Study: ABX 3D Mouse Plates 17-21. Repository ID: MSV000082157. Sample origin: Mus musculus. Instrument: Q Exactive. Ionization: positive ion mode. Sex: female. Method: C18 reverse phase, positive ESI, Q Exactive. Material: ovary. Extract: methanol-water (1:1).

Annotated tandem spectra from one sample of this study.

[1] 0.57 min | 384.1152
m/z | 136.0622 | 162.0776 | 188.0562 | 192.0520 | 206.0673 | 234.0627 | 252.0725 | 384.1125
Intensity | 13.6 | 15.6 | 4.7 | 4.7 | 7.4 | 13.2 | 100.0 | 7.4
ann | C5H6N5+ protonated adenine | C7H8N5+ | - | C7H6N5O2+ (C7H12O6 lost) | C8H8N5O2+ (C6H10O6 lost) | C9H8N5O3+ (C5H10O5 lost) | C9H10N5O4+ (C5H8O4 lost) | C14H18N5O8+ precursor
Annotation: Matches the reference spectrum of S-N6-succinyladenosine. Formula C14H17N5O8, ion [M+H]+, structure O=C(O)CC(Nc1ncnc2c1ncn2C1OC(CO)C(O)C1O)C(=O)O. (Purine nucleosides)

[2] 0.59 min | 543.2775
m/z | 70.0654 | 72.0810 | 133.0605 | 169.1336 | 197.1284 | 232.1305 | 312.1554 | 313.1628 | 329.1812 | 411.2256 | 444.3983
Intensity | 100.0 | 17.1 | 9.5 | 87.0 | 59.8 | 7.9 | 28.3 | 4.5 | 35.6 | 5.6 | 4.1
ann | C4H8N+ | C4H10N+ | C4H9N2O3+ | C9H17N2O+ | C10H17N2O2+ | - | C14H22N3O5+ | - | - | - | -
Annotation: Ion C23H39N6O9+, likely [M+H]+ of C23H38N6O9; structure open. Class: Polypeptides.
Structure candidates for C23H38N6O9 [M+H]+, most likely first: CC(C)C(N)C(=O)NC(CC(=O)O)C(=O)N1CCCC1C(=O)NC(C(=O)NC(CC(N)=O)C(=O)O)C(C)C (in silico), p=0.20 | none of these, p=0.80

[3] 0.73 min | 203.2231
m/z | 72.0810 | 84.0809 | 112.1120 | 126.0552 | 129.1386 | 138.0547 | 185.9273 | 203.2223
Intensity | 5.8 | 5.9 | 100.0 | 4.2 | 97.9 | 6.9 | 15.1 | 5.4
ann | C4H10N+ (C6H17N3 lost) | C5H10N+ (C5H17N3 lost) | - | - | C7H17N2+ (C3H10N2 lost) | - | - | C10H27N4+ precursor
Annotation: Neutral formula C10H26N4 ([M+H]+); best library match Spermine, SMILES NCCCNCCCCNCCCN. Compound class: Organic nitrogen compounds > Organonitrogen compounds.

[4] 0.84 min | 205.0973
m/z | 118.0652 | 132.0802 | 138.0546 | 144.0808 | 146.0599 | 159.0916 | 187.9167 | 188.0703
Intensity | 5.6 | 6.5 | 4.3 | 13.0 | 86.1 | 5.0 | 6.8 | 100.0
ann | C8H8N+ (C3H5NO2 lost) | C9H10N+ (C2H3NO2 lost) | - | C10H10N+ (CH3NO2 lost) | C9H8NO+ (C2H5NO lost) | C10H11N2+ (CH2O2 lost) | - | C11H10NO2+ (NH3 lost)
Annotation: [M+H]+ of Tryptophan (C11H12N2O2); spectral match. NC(Cc1c[nH]c2ccccc12)C(=O)O Ambiguous: O=C(O)CNCc1c[nH]c2ccccc12 fits too. Belongs to Organoheterocyclic compounds > Indoles and derivatives.

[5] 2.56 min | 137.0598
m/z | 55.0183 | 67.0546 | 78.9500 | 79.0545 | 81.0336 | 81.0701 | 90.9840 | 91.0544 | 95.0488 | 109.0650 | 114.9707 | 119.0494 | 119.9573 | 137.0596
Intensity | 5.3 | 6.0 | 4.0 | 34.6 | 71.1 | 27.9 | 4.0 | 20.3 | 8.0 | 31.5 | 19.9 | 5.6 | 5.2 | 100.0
ann | C3H3O+ (C5H6O lost) | C5H7+ (C3H2O2 lost) | - | C6H7+ (C2H2O2 lost) | C5H5O+ (C3H4O lost) | C6H9+ (C2O2 lost) | - | C7H7+ (CH2O2 lost) | C6H7O+ (C2H2O lost) | C7H9O+ (CO lost) | - | C8H7O+ (H2O lost) | - | C8H9O2+ precursor
Annotation: Composition C8H9O2+; not identified further.

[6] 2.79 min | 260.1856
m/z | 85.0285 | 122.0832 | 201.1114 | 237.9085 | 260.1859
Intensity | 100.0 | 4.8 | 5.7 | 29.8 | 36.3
ann | C4H5O2+ (C9H21NO2 lost) | - | C10H17O4+ (C3H9N lost) | - | C13H26NO4+ precursor
Annotation: Composition C13H26NO4+; not identified further. Class: Fatty Acyls.

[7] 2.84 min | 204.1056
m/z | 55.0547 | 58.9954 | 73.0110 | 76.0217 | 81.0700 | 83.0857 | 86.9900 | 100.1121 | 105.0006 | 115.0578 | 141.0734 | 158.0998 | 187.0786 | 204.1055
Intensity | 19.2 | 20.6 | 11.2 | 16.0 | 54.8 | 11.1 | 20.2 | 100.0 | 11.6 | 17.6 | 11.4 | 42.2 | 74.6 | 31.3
ann | C4H7+ (C5H11NO2S lost) | C2H3S+ (C7H15NO2 lost) | C3H5S+ (C6H13NO2 lost) | C2H6NS+ (C7H12O2 lost) | C6H9+ (C3H9NO2S lost) | C6H11+ (C3H7NO2S lost) | C3H3OS+ (C6H15NO lost) | C6H14N+ (C3H4O2S lost) | C3H5O2S+ (C6H13N lost) | C6H11S+ (C3H7NO2 lost) | C8H13S+ (CH5NO2 lost) | C8H16NS+ (CH2O2 lost) | C9H15O2S+ (NH3 lost) | C9H18NO2S+ precursor
Annotation: Composition C9H18NO2S+; not identified further. Class: Carboxylic acids and derivatives.

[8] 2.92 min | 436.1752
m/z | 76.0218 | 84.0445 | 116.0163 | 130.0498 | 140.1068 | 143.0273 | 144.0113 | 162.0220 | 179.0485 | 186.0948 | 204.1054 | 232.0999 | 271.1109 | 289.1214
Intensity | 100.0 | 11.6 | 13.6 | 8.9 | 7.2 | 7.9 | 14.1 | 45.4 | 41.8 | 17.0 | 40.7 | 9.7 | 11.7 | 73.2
ann | C2H6NS+ | C4H6NO+ | C4H6NOS+ | C5H8NO3+ | C8H14NO+ | C5H7N2OS+ | C5H6NO2S+ | C5H8NO3S+ | - | C9H16NOS+ | C9H18NO2S+ | C10H18NO3S+ | C12H19N2O3S+ (C5H11NO5 lost) | C12H21N2O4S+ (C5H9NO4 lost)
Annotation: Ion C17H30N3O8S+, likely [M+H]+ of C17H29N3O8S; structure open. Class: Carboxylic acids and derivatives.
Structure candidates for C17H29N3O8S [M+H]+, most likely first: CCCC(O)C(CC=O)SCC(NC(=O)CCC(N)C(=O)O)C(=O)NCC(=O)O, p=0.30 | CCCCCC(O)C(=O)NC(CCC(=O)NC(CS)C(=O)NCC(=O)O)C(=O)O (in silico), p=0.03 | none of these, p=0.67

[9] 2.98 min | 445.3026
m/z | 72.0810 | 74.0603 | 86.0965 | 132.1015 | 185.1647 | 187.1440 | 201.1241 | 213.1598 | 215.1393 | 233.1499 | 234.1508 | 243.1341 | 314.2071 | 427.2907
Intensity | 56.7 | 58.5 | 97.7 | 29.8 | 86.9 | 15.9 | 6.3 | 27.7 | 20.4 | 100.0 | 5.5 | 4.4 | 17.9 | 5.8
ann | C4H10N+ | C3H8NO+ | C5H12N+ | C6H14NO2+ | C10H21N2O+ | C9H19N2O2+ | C9H17N2O3+ | C11H21N2O2+ | C10H19N2O3+ | C10H21N2O4+ | - | C11H19N2O4+ | C15H28N3O4+ (C6H13NO2 lost) | C21H39N4O5+ (H2O lost)
Annotation: Ion C21H41N4O6+, likely [M+H]+ of C21H40N4O6; structure open.

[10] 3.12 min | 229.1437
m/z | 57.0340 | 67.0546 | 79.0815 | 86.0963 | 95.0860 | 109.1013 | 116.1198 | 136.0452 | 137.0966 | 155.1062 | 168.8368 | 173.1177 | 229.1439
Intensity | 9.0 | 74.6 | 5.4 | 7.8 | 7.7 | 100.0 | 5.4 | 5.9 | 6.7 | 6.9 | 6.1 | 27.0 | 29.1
ann | C3H5O+ (C9H16O3 lost) | C5H7+ (C7H14O4 lost) | - | - | C7H11+ (C5H10O4 lost) | C8H13+ (C4H8O4 lost) | - | - | C9H13O+ (C3H8O3 lost) | C9H15O2+ (C3H6O2 lost) | - | C9H17O3+ (C3H4O lost) | C12H21O4+ precursor
Annotation: Ion C12H21O4+, likely [M+H]+ of C12H20O4; structure open.

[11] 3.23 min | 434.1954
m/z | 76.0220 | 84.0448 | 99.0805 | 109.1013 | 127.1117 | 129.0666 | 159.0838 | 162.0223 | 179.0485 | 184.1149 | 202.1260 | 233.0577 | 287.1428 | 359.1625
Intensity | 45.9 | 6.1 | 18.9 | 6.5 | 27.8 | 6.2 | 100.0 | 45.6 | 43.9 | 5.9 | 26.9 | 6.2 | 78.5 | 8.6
ann | C2H6NS+ | C4H6NO+ | C6H11O+ | C8H13+ | C8H15O+ | C5H9N2O2+ | C8H15OS+ | C5H8NO3S+ | - | C10H18NS+ | C10H20NOS+ | - | C13H23N2O3S+ (C5H9NO4 lost) | C16H27N2O5S+ (C2H5NO2 lost)
Annotation: Ion C18H32N3O7S+, likely [M+H]+ of C18H31N3O7S; structure open. Class: Carboxylic acids and derivatives.
Structure candidates for C18H31N3O7S [M+H]+, most likely first: CCCCCC(=O)CCSCC(NC(=O)CCC(N)C(=O)O)C(=O)NCC(=O)O (in silico), p=0.21 | none of these, p=0.79

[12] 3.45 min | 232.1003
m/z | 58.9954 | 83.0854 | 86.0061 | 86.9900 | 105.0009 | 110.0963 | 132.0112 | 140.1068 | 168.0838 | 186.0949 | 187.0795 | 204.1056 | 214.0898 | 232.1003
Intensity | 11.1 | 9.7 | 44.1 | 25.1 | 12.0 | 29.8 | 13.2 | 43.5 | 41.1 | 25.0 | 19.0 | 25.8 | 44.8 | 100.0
ann | C2H3S+ (C8H15NO3 lost) | C6H11+ (C4H7NO3S lost) | C3H4NS+ (C7H14O3 lost) | C3H3OS+ (C7H15NO2 lost) | C3H5O2S+ (C7H13NO lost) | C7H12N+ (C3H6O3S lost) | C4H6NO2S+ (C6H12O lost) | C8H14NO+ (C2H4O2S lost) | C9H14NS+ (CH2O2 + H2O lost) | C9H16NOS+ (CH2O2 lost) | C9H15O2S+ (CH3NO lost) | C9H18NO2S+ (CO lost) | C10H16NO2S+ (H2O lost) | C10H18NO3S+ precursor
Annotation: Ion formula probably C10H18NO3S+.
Structure candidates for C10H17NO3S [M+H]+, most likely first: CCCCCC(=O)C1NC(C(=O)O)CS1 (in silico), p=0.17 | none of these, p=0.83

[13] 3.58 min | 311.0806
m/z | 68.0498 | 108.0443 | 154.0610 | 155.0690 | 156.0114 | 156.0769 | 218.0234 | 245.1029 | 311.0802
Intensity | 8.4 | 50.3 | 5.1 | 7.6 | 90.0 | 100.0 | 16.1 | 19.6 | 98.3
ann | - | C6H6NO+ | C6H8N3O2+ (C6H7NO2S lost) | - | C6H6NO2S+ (C6H9N3O2 lost) | C6H10N3O2+ (C6H5NO2S lost) | C6H8N3O4S+ (C6H7N lost) | C12H13N4O2+ (H2O2S lost) | C12H15N4O4S+ precursor
Annotation: Putatively Sulfadimethoxine (C12H14N4O4S, [M+H]+): COc1cc(NS(=O)(=O)c2ccc(N)cc2)nc(OC)n1 Alternative with the same formula: Sulfadoxine (COc1ncnc(NS(=O)(=O)c2ccc(N)cc2)c1OC). Class: Benzenoids > Benzene and substituted derivatives.

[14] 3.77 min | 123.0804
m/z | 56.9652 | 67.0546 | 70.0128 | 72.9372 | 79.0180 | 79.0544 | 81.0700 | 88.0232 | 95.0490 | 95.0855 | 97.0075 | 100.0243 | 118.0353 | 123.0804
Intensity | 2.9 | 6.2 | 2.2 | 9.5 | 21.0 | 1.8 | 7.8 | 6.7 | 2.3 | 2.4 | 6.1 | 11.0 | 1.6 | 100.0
ann | - | C5H7+ (C3H4O lost) | - | - | C5H3O+ (C3H8 lost) | C6H7+ (C2H4O lost) | C6H9+ (C2H2O lost) | - | C6H7O+ (C2H4 lost) | C7H11+ (CO lost) | - | - | - | C8H11O+ precursor
Annotation: Ion C8H11O+, likely [M+H]+ of C8H10O; structure open.

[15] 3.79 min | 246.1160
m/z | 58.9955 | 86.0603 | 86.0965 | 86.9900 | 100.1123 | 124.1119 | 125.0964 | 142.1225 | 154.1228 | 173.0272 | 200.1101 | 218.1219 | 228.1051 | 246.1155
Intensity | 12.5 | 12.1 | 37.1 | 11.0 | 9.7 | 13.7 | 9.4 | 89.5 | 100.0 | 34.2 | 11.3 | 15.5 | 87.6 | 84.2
ann | C2H3S+ (C9H17NO3 lost) | C4H8NO+ (C7H12O2S lost) | C5H12N+ (C6H8O3S lost) | C3H3OS+ (C8H17NO2 lost) | C6H14N+ (C5H6O3S lost) | C8H14N+ (C3H6O3S lost) | C8H13O+ (C3H7NO2S lost) | C8H16NO+ (C3H4O2S lost) | C9H16NO+ (C2H4O2S lost) | C7H9O3S+ (C4H11N lost) | C10H18NOS+ (CH2O2 lost) | C10H20NO2S+ (CO lost) | C11H18NO2S+ (H2O lost) | C11H20NO3S+ precursor
Annotation: Composition C11H20NO3S+; not identified further. Class: Carboxylic acids and derivatives.

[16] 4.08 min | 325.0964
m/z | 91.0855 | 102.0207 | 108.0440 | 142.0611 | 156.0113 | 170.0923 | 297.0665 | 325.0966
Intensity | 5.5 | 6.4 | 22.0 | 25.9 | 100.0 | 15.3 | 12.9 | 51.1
ann | - | - | C6H6NO+ | C5H8N3O2+ (C8H9NO2S lost) | C6H6NO2S+ (C7H11N3O2 lost) | C7H12N3O2+ (C6H5NO2S lost) | - | C13H17N4O4S+ precursor
Annotation: Ion C13H17N4O4S+, likely [M+H]+ of C13H16N4O4S; structure open. Class: Benzene and substituted derivatives.
Structure candidates for C13H16N4O4S [M+H]+, most likely first: CCOc1nc(NS(=O)(=O)c2ccc(N)cc2)cc(OC)n1 (in silico), p=0.09 | CCOc1cc(NS(=O)(=O)c2ccc(N)cc2)nc(OC)n1 (in silico), p=0.05 | CCOc1cc(OC)nc(NS(=O)(=O)c2ccc(N)cc2)n1 (in silico), p=0.03 | none of these, p=0.83

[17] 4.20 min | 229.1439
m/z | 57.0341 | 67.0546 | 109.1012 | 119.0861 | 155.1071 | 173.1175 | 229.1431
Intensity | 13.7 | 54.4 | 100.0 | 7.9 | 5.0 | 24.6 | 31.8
ann | C3H5O+ (C9H16O3 lost) | C5H7+ (C7H14O4 lost) | C8H13+ (C4H8O4 lost) | C9H11+ (C3H10O4 lost) | C9H15O2+ (C3H6O2 lost) | C9H17O3+ (C3H4O lost) | C12H21O4+ precursor
Annotation: Ion C12H21O4+, likely [M+H]+ of C12H20O4; structure open.

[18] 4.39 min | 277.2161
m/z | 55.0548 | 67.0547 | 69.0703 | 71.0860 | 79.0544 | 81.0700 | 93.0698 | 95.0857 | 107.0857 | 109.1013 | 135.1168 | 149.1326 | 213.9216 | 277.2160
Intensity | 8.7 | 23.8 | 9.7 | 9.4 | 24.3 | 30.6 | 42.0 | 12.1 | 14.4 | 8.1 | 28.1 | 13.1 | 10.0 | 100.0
ann | C4H7+ | C5H7+ | C5H9+ | C5H11+ | C6H7+ (C12H22O2 lost) | C6H9+ (C12H20O2 lost) | C7H9+ (C11H20O2 lost) | C7H11+ (C11H18O2 lost) | C8H11+ (C10H18O2 lost) | C8H13+ (C10H16O2 lost) | C10H15+ (C8H14O2 lost) | C11H17+ (C7H12O2 lost) | - | C18H29O2+ precursor
Annotation: Composition C18H29O2+; not identified further.

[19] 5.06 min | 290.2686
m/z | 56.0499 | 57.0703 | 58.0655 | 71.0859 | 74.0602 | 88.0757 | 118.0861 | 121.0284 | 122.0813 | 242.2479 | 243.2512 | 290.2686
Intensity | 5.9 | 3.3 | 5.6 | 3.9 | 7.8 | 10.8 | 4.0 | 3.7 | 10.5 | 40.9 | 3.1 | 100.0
ann | C3H6N+ | C4H9+ | C3H8N+ | C5H11+ | C3H8NO+ | C4H10NO+ | C5H12NO2+ (C11H24O lost) | - | C4H12NO3+ (C12H24 lost) | C15H32NO+ (CH4O2 lost) | - | C16H36NO3+ precursor
Annotation: Composition C16H36NO3+; not identified further. Class: Organonitrogen compounds.

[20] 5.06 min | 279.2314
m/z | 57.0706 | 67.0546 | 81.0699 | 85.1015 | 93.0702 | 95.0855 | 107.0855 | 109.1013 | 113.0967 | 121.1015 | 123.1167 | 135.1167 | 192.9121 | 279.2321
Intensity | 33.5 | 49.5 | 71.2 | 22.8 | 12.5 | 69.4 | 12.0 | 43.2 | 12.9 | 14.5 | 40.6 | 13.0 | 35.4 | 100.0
ann | C4H9+ | C5H7+ | C6H9+ (C12H22O2 lost) | C6H13+ (C12H18O2 lost) | C7H9+ (C11H22O2 lost) | C7H11+ (C11H20O2 lost) | C8H11+ (C10H20O2 lost) | C8H13+ (C10H18O2 lost) | C7H13O+ (C11H18O lost) | C9H13+ (C9H18O2 lost) | C9H15+ (C9H16O2 lost) | C10H15+ (C8H16O2 lost) | - | C18H31O2+ precursor
Annotation: Composition C18H31O2+; not identified further. Class: Fatty Acyls.

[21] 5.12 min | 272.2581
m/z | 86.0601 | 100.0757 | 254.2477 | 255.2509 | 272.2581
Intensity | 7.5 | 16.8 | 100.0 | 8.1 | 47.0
ann | C4H8NO+ (C12H26O lost) | C5H10NO+ (C11H24O lost) | C16H32NO+ (H2O lost) | - | C16H34NO2+ precursor
Annotation: Ion C16H34NO2+, likely [M+H]+ of C16H33NO2; structure open.
Structure candidates for C16H33NO2 [M+H]+, most likely first: CCCCCCCCCCCCN1CCOC(O)C1 (in silico), p=0.11 | none of these, p=0.89

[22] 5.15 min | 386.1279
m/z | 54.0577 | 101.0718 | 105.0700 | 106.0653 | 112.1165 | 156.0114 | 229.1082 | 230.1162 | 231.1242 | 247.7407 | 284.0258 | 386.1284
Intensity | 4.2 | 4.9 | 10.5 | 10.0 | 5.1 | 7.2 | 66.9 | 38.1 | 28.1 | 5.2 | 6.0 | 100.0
ann | - | C4H9N2O+ | C8H9+ | C7H8N+ | - | C6H6NO2S+ | C12H13N4O+ (C6H7NO2S lost) | C12H14N4O+• | C12H15N4O+ (C6H5NO2S lost) | - | - | C18H20N5O3S+ precursor
Annotation: Ion C18H20N5O3S+, likely [M+H]+ of C18H19N5O3S; structure open.

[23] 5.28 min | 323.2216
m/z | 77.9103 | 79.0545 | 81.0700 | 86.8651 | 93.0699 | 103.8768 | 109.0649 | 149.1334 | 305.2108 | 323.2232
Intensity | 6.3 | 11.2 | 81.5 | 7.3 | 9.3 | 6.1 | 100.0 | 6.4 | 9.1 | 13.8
ann | - | C6H7+ | C6H9+ | - | C7H9+ | - | C7H9O+ | C11H17+ (C8H14O4 lost) | C19H29O3+ (H2O lost) | C19H31O4+ precursor
Annotation: Composition C19H31O4+; not identified further.
Structure candidates for C19H30O4 [M+H]+, most likely first: CCC1=C(C=CC(O)CCCCCCCC(=O)OC)CCC1=O, p=0.06 | CCC1C=CC(=O)C1C=CC(O)CCCCCCCC(=O)OC, p=0.04 | none of these, p=0.90

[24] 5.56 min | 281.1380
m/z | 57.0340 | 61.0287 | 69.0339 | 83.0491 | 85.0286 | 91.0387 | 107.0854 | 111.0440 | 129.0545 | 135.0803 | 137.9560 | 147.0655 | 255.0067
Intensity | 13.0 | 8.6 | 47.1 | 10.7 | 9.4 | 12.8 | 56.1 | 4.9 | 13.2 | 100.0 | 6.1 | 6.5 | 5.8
ann | C3H5O+ | C2H5O2+ | C4H5O+ | C5H7O+ (C10H14O4 lost) | C4H5O2+ (C11H16O3 lost) | C3H7O3+ (C12H14O2 lost) | C8H11+ (C7H10O5 lost) | C6H7O2+ (C9H14O3 lost) | C6H9O3+ (C9H12O2 lost) | C9H11O+ (C6H10O4 lost) | - | C6H11O4+ (C9H10O lost) | -
Annotation: Composition C15H21O5+; not identified further.
Structure candidates for C15H22O6 [M+H-H2O]+, most likely first: Cc1ccc(C2OC(CO)C(O)C(C(O)CO)O2)cc1C, p=0.27 | Cc1ccc(C2OCC(O)C(C(O)C(O)CO)O2)cc1C, p=0.09 | Cc1ccc(C2OCC(O)C(C(O)C(O)CO)O2)c(C)c1, p=0.07 | none of these, p=0.57

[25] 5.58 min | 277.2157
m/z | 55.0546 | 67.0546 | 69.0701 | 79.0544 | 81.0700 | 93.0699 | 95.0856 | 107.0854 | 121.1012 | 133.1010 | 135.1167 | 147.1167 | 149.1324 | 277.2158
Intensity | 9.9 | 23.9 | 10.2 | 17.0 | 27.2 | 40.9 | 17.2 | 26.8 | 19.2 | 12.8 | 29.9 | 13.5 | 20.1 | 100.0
ann | C4H7+ | C5H7+ | C5H9+ | C6H7+ (C12H22O2 lost) | C6H9+ (C12H20O2 lost) | C7H9+ (C11H20O2 lost) | C7H11+ (C11H18O2 lost) | C8H11+ (C10H18O2 lost) | C9H13+ (C9H16O2 lost) | C10H13+ (C8H16O2 lost) | C10H15+ (C8H14O2 lost) | C11H15+ (C7H14O2 lost) | C11H17+ (C7H12O2 lost) | C18H29O2+ precursor
Annotation: Composition C18H29O2+; not identified further.

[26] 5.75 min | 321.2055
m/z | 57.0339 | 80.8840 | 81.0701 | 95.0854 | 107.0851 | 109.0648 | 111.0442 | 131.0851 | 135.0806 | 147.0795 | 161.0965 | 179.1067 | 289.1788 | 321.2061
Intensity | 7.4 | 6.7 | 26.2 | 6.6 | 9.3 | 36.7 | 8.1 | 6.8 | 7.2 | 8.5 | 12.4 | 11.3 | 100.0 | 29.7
ann | C3H5O+ | - | C6H9+ | C7H11+ | C8H11+ | C7H9O+ | C6H7O2+ | C10H11+ (C9H18O4 lost) | C9H11O+ (C10H18O3 lost) | C10H11O+ (C9H18O3 lost) | C11H13O+ (C8H16O3 lost) | C11H15O2+ (C8H14O2 lost) | C18H25O3+ (CH4O lost) | C19H29O4+ precursor
Annotation: Composition C19H29O4+; not identified further.

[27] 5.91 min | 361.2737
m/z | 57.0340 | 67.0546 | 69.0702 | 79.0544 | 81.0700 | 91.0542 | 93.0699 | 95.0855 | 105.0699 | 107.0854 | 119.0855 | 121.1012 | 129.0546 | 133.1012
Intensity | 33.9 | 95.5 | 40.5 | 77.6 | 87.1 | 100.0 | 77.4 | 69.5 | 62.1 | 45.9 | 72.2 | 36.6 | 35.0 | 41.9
ann | C3H5O+ | C5H7+ | C5H9+ | C6H7+ | C6H9+ | C7H7+ | C7H9+ | C7H11+ | C8H9+ | C8H11+ | C9H11+ | C9H13+ | C6H9O3+ | C10H13+
Annotation: Composition C23H37O3+; not identified further.

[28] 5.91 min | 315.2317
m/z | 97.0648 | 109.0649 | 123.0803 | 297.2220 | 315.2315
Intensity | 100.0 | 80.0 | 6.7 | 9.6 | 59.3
ann | C6H9O+ | C7H9O+ | C8H11O+ (C13H20O lost) | C21H29O+ (H2O lost) | C21H31O2+ precursor
Annotation: [M+H]+ of progesterone (C21H30O2); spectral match. CC(=O)C1CCC2C3CCC4=CC(=O)CCC4(C)C3CCC12C Could also be CC(=O)C1CCC2C3CC=C4CC(=O)CCC4(C)C3CCC12C. Compound class: Lipids and lipid-like molecules > Steroids and steroid derivatives.

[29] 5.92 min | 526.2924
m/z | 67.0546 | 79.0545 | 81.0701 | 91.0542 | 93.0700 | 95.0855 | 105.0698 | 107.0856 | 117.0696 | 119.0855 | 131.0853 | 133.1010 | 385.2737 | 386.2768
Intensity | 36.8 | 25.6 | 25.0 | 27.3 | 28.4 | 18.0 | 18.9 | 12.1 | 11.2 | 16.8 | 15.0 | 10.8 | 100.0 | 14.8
ann | C5H7+ | C6H7+ | C6H9+ | C7H7+ | C7H9+ | C7H11+ | C8H9+ | C8H11+ | C9H9+ | C9H11+ | C10H11+ | C10H13+ | C25H37O3+ (C2H8NO4P lost) | -
Annotation: lysophosphatidylethanolamine; LPE 22:6; C27H44NO7P; [M+H]+.

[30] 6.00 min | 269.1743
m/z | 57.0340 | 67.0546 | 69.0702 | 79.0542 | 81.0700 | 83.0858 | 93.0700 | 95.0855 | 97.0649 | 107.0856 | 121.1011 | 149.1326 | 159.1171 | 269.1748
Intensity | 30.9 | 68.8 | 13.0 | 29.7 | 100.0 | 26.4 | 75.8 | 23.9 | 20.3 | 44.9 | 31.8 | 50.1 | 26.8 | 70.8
ann | C3H5O+ | C5H7+ | C5H9+ | C6H7+ (C9H18O4 lost) | C6H9+ (C9H16O4 lost) | C6H11+ (C9H14O4 lost) | C7H9+ (C8H16O4 lost) | C7H11+ (C8H14O4 lost) | C6H9O+ (C9H16O3 lost) | C8H11+ (C7H14O4 lost) | C9H13+ (C6H12O4 lost) | C11H17+ (C4H8O4 lost) | C12H15+ (C3H10O4 lost) | C15H25O4+ precursor
Annotation: Composition C15H25O4+; not identified further.

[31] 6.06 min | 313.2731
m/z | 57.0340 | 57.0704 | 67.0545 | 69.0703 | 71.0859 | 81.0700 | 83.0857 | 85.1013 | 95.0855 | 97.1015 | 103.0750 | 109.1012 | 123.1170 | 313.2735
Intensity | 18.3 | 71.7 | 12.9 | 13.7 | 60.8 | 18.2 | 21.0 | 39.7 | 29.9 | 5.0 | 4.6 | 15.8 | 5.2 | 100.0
ann | C3H5O+ | C4H9+ | C5H7+ | C5H9+ | C5H11+ | C6H9+ | C6H11+ | C6H13+ | C7H11+ | C7H13+ | C5H11O2+ | C8H13+ | C9H15+ (C10H22O3 lost) | C19H37O3+ precursor
Annotation: Composition C19H37O3+; not identified further. Class: Glycerolipids. Possibly formed in the source.

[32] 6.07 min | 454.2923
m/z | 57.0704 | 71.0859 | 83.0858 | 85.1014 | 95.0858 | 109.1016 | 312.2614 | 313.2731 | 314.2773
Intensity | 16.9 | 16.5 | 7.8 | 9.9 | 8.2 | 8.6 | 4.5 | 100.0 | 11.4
ann | C4H9+ | C5H11+ | C6H11+ | C6H13+ | C7H11+ | C8H13+ | - | C19H37O3+ (C2H8NO4P lost) | -
Annotation: LPE 16:0, C21H44NO7P, [M+H]+; lysophosphatidylethanolamine by its class-specific fragments.

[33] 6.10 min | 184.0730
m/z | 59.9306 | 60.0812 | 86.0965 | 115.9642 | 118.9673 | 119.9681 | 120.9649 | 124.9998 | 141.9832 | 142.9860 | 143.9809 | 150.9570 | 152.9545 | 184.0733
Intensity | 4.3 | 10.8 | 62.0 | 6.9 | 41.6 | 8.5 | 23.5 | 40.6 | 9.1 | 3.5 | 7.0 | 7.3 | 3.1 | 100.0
ann | - | C3H10N+ protonated trimethylamine | C5H12N+ (H3PO4 lost) | - | - | - | - | C2H6O4P+ (C3H9N lost) | - | - | - | - | - | C5H15NO4P+ precursor
Annotation: Best structure, with high confidence: Phosphocholine, C[N+](C)(C)CCOP(=O)([O-])O (C5H15NO4P, [M]+). Class: Organonitrogen compounds.
Structure candidates for C5H14NO4P [M]+, most likely first: Phosphocholine, C[N+](C)(C)CCOP(=O)([O-])O, p=0.95 | none of these, p=0.05
